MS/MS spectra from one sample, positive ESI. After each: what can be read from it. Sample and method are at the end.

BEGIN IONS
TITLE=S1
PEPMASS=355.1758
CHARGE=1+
151.1120 999 C10H15O+
133.1013 556 C10H13+
193.1225 358 C12H17O2+
147.1171 330 C11H15+
93.0701 262 C7H9+
338.1671 222
175.1119 218 C12H15O+
109.0650 214 C7H9O+
105.0701 213 C8H9+
217.0866 211
149.0963 197 C10H13O+
337.1655 196 C18H25O6+ loss of H2O
119.0857 190 C9H11+
259.1336 190 C16H19O3+ loss of C2H8O4
151.0757 180 C9H11O2+
231.1019 176
189.0913 171 C12H13O2+
131.0857 162 C10H11+
217.1222 161 C14H17O2+
320.1569 161
319.1543 160 C18H23O5+ loss of 2 H2O
277.1078 152 C15H17O5+ loss of C3H10O2
107.0858 150 C8H11+
173.0961 148 C12H13O+
203.1070 146 C13H15O2+
127.0392 144 C6H7O3+
145.1014 142 C11H13+
245.0804 141
END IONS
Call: Tentative composition C18H27O7+. Observed at 374 s.

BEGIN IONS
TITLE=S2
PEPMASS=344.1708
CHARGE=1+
295.1180 999 C15H19O6+ loss of CH7NO
327.1442 988 C16H23O7+ loss of NH3
217.0863 650 C13H13O3+
267.1231 583 C14H19O5+ loss of C2H7NO2
235.0968 538 C13H15O4+
277.1074 443 C15H17O5+ loss of CH9NO2
245.0812 441 C14H13O4+ loss of C2H13NO3
249.1126 438 C14H17O4+ loss of C2H9NO3
309.1334 420 C16H21O6+ loss of H2O + NH3
189.0912 346 C12H13O2+
231.1019 244 C14H15O3+
253.1074 243 C13H17O5+ loss of C3H9NO2
199.0756 231 C13H11O2+
129.0548 218 C6H9O3+
207.1018 210 C12H15O3+
237.1124 204 C13H17O4+
263.0918 201 C14H15O5+ loss of C2H11NO2
281.1386 189 C15H21O5+ loss of CH5NO2
171.0805 182 C12H11O+
155.0705 169 C8H11O3+
221.1172 166 C13H17O3+
233.0812 163 C13H13O4+
175.0755 162 C11H11O2+
313.1280 149 C15H21O7+ loss of CH5N
299.1492 147 C15H23O6+ loss of CH3NO
225.1123 146 C12H17O4+
205.0863 141
161.0963 139 C11H13O+
END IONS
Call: Ion C16H26NO7+, likely [M+NH4]+ of C16H22O7; structure open. Observed at 371 s.

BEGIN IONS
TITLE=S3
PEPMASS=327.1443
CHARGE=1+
217.0864 999 C13H13O3+
295.1179 746 C15H19O6+ loss of CH4O
235.0968 738 C13H15O4+ loss of C3H8O3
189.0913 709 C12H13O2+
267.1230 599 C14H19O5+ loss of C2H4O2
249.1123 586 C14H17O4+ loss of C2H6O3
245.0813 566 C14H13O4+ loss of C2H10O3
277.1072 484 C15H17O5+ loss of CH6O2
199.0757 381 C13H11O2+
175.0756 380 C11H11O2+
171.0806 370 C12H11O+
207.1017 356 C12H15O3+
231.1020 334 C14H15O3+ loss of C2H8O4
253.1065 307 C13H17O5+ loss of C3H6O2
161.0963 301 C11H13O+
263.0909 276 C14H15O5+ loss of C2H8O2
309.1343 263 C16H21O6+ loss of H2O
129.0549 257 C6H9O3+
203.1070 254 C13H15O2+
147.0806 242 C10H11O+
221.1171 236 C13H17O3+
237.1121 222 C13H17O4+ loss of C3H6O3
193.0860 220 C11H13O3+
143.0857 213 C11H11+
119.0857 205 C9H11+
203.0701 190
221.0815 189 C12H13O4+
310.1354 182
END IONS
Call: Composition C16H23O7+; not identified further. Observed at 371 s.

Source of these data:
Source given for the study: Ocean Environmental Samples
Mass spectrometer: Q Exactive
Study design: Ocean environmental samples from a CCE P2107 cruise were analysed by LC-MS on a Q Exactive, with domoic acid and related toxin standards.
Method: Q Exactive
Setting: ocean, CCE P2107 cruise
Title: 220420 CCEP2107JA EnvMetabOrbi
